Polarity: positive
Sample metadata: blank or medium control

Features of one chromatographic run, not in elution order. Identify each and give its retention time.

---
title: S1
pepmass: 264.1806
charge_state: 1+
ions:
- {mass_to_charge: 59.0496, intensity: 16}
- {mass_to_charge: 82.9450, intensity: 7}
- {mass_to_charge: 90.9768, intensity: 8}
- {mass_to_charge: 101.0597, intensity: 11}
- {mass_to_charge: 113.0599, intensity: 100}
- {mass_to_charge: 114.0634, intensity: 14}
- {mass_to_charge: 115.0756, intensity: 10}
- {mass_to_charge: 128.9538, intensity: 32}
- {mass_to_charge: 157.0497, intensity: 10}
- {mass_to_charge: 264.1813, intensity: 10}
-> The ion is C12H26NO5+. Another ion of the same compound would help confirm this. Estimated probability 0.91. Retention time: 2.8 min.
Fragment ions: m/z 264.1813 C12H26NO5+ precursor; m/z 115.0756 C6H11O2+; m/z 113.0599 C6H9O2+; m/z 101.0597 C5H9O2+; m/z 59.0496 C3H7O+

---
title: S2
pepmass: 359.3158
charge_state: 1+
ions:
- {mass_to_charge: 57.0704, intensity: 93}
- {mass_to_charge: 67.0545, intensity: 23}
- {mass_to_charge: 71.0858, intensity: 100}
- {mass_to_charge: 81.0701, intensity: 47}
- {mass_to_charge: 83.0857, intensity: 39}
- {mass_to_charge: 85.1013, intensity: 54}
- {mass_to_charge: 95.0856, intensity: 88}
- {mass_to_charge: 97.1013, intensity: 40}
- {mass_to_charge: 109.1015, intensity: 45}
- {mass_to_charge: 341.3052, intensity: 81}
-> [M+H]+ of MG 18:0, C21H42O4; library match, given at the level the spectrum supports. The spectrum gives chain length, not branching or attachment site. Retention time: 7.1 min.
Fragment ions: m/z 341.3052 C21H41O3+; m/z 109.1015 C8H13+; m/z 97.1013 C7H13+; m/z 95.0856 C7H11+; m/z 85.1013 C6H13+; m/z 83.0857 C6H11+; m/z 81.0701 C6H9+; m/z 71.0858 C5H11+; m/z 67.0545 C5H7+; m/z 57.0704 C4H9+

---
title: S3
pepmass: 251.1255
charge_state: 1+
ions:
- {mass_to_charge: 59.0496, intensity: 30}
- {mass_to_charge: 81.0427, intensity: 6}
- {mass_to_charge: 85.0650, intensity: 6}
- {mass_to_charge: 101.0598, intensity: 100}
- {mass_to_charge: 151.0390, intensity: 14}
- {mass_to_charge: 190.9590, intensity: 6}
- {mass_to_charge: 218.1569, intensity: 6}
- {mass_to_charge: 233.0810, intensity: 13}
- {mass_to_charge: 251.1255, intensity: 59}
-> C12H20NaO4+; most likely C12H20O4 as [M+Na]+. No structure assigned. Another ion of the same compound would help confirm this. Estimated probability 0.90. Retention time: 3.0 min.
Fragment ions: m/z 251.1255 C12H20NaO4+ precursor; m/z 101.0598 C5H9O2+; m/z 85.0650 C5H9O+; m/z 59.0496 C3H7O+

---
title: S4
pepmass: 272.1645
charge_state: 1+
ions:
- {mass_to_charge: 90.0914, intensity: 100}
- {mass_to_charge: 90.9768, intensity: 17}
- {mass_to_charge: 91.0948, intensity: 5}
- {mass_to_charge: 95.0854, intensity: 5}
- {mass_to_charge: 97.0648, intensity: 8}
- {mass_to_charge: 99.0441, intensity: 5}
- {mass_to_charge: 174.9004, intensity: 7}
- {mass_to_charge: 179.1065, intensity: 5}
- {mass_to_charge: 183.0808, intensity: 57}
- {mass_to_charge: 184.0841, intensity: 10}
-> C17H22NO2+; most likely C17H21NO2 as [M+H]+. No structure assigned. Estimated probability 0.92. Retention time: 3.1 min.
Fragment ions: m/z 183.0808 C13H11O+; m/z 179.1065 C11H15O2+; m/z 99.0441 C5H7O2+; m/z 97.0648 C6H9O+; m/z 95.0854 C7H11+; m/z 90.0914 C4H12NO+
Possible structures for C17H21NO2 [M+H]+ (probability): CN(C)CCOC(c1ccccc1)c1ccccc1O (in silico) (17%); not listed (83%)

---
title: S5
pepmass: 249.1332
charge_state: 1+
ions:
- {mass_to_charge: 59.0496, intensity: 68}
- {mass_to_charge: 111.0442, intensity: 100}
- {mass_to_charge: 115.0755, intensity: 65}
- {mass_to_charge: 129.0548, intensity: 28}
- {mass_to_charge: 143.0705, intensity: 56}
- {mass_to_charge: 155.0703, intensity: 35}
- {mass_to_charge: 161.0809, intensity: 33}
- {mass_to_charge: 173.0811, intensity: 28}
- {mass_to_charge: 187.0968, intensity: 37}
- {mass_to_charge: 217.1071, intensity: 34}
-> C11H21O6+; most likely C11H20O6 as [M+H]+. No structure assigned. Estimated probability 0.96. Retention time: 2.8 min.
Fragment ions: m/z 217.1071 C10H17O5+; m/z 187.0968 C9H15O4+; m/z 173.0811 C8H13O4+; m/z 161.0809 C7H13O4+; m/z 155.0703 C8H11O3+; m/z 143.0705 C7H11O3+; m/z 129.0548 C6H9O3+; m/z 115.0755 C6H11O2+; m/z 111.0442 C6H7O2+; m/z 59.0496 C3H7O+
Possible structures for C11H20O6 [M+H]+ (probability): 6-O-[2-(2-hydroxyethoxy)ethyl] 1-O-methyl hexanedioate, COC(=O)CCCCC(=O)OCCOCCO (in silico) (13%); O=C(O)CCCCCC(=O)OCCOCCO (in silico) (4%); not listed (83%)

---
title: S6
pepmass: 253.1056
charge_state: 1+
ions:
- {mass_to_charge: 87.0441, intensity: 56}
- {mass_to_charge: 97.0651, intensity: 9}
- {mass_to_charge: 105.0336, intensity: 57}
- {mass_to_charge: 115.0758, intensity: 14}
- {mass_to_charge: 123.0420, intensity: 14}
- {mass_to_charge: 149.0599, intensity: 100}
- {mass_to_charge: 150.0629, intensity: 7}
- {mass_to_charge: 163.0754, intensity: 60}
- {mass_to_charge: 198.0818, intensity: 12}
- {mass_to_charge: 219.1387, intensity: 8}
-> C13H17O5+; most likely C13H16O5 as [M+H]+. No structure assigned. Estimated probability 0.93. Retention time: 4.0 min.
Fragment ions: m/z 163.0754 C10H11O2+; m/z 149.0599 C9H9O2+; m/z 115.0758 C6H11O2+; m/z 105.0336 C7H5O+; m/z 97.0651 C6H9O+; m/z 87.0441 C4H7O2+

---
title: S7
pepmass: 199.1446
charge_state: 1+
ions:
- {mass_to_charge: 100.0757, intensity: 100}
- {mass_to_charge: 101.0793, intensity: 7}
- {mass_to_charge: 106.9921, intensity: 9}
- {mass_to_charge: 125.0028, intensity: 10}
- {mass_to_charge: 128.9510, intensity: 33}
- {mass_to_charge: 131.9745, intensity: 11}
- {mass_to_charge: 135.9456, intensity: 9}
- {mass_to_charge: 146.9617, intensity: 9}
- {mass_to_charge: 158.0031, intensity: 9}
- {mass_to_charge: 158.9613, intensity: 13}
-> The ion is C10H19N2O2+. Estimated probability 0.98. Retention time: 0.5 min.
Fragment ions: m/z 100.0757 C5H10NO+

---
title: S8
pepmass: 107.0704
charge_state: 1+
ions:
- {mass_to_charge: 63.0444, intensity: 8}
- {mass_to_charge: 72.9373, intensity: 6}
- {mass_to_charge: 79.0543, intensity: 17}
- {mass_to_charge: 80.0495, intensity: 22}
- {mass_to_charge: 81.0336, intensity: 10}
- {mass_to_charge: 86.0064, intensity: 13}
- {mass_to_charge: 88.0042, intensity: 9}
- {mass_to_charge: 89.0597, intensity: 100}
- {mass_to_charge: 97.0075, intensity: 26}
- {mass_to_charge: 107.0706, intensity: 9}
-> C4H11O3+; most likely C4H10O3 as [M+H]+. No structure assigned. Estimated probability 0.99. Retention time: 0.3 min.
Fragment ions: m/z 107.0706 C4H11O3+ precursor; m/z 89.0597 C4H9O2+; m/z 63.0444 C2H7O2+
Possible structures for C4H10O3 [M+H]+ (probability): Diethylene glycol, OCCOCCO (30%); not listed (70%)

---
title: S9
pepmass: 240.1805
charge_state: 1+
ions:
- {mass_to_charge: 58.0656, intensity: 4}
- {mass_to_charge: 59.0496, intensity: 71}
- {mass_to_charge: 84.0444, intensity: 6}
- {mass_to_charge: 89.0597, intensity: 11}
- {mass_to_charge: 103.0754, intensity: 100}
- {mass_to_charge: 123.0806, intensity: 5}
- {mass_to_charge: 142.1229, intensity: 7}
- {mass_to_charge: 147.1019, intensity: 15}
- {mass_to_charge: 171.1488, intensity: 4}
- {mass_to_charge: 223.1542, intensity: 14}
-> C10H22O5, seen as [M+NH4]+; assigned to Tetraglyme, COCCOCCOCCOCCOC. Estimated probability 0.96. Retention time: 2.4 min.
Fragment ions: m/z 223.1542 C10H23O5+; m/z 147.1019 C7H15O3+ (*CCOCCOCCOC); m/z 123.0806 C8H11O+; m/z 103.0754 C5H11O2+ (*CCOCCOC); m/z 89.0597 C4H9O2+ (*COCCOC); m/z 59.0496 C3H7O+
Possible structures for C10H22O5 [M+NH4]+ (probability): Tetraglyme, COCCOCCOCCOCCOC (96%); not listed (4%)

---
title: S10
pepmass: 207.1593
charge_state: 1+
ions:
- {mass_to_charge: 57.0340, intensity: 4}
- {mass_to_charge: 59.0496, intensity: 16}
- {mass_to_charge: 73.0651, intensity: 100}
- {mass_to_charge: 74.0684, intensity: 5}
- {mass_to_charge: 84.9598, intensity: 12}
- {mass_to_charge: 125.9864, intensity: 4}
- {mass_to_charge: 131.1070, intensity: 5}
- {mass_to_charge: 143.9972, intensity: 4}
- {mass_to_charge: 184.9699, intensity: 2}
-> C10H23O4+; most likely C10H22O4 as [M+H]+. No structure assigned. Likely class: Organooxygen compounds. Estimated probability 0.94. Retention time: 2.7 min.
Fragment ions: m/z 131.1070 C7H15O2+; m/z 73.0651 C4H9O+; m/z 59.0496 C3H7O+
Possible structures for C10H22O4 [M+H]+ (probability): COCC(C)OCC(C)OCC(C)O (48%); 2-[2-(2-methoxypropoxy)propoxy]propan-1-ol, COC(C)COC(C)COC(C)CO (11%); 2-[1-(1-methoxypropan-2-yloxy)propan-2-yloxy]propan-1-ol, COCC(C)OCC(C)OC(C)CO (4%); 1-[1-(2-methoxypropoxy)propan-2-yloxy]propan-2-ol, COC(C)COCC(C)OCC(C)O (4%); not listed (33%)

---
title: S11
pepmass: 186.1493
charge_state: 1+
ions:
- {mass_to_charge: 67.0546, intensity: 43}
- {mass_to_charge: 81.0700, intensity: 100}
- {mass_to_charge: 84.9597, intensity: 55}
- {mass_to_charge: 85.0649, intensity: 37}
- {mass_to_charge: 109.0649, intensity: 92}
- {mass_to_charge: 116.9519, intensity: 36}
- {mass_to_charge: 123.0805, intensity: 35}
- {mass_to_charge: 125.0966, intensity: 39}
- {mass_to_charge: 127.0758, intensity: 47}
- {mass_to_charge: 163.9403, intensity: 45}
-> The ion is C10H20NO2+. Estimated probability 0.90. Retention time: 3.1 min.
Fragment ions: m/z 127.0758 C7H11O2+; m/z 125.0966 C8H13O+; m/z 123.0805 C8H11O+; m/z 109.0649 C7H9O+; m/z 85.0649 C5H9O+; m/z 81.0700 C6H9+; m/z 67.0546 C5H7+

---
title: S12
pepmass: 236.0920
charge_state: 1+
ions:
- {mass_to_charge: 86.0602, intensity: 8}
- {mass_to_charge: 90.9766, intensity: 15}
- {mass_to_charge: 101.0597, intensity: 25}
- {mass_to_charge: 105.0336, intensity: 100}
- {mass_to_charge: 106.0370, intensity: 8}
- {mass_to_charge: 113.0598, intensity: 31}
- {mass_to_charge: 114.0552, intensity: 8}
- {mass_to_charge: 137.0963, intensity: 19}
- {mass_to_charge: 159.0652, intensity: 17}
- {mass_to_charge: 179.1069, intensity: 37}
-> The ion is C12H14NO4+. Estimated probability 0.93. Retention time: 3.0 min.
Fragment ions: m/z 159.0652 C7H11O4+; m/z 137.0963 C9H13O+; m/z 114.0552 C5H8NO2+; m/z 113.0598 C6H9O2+; m/z 105.0336 C7H5O+; m/z 101.0597 C5H9O2+; m/z 86.0602 C4H8NO+
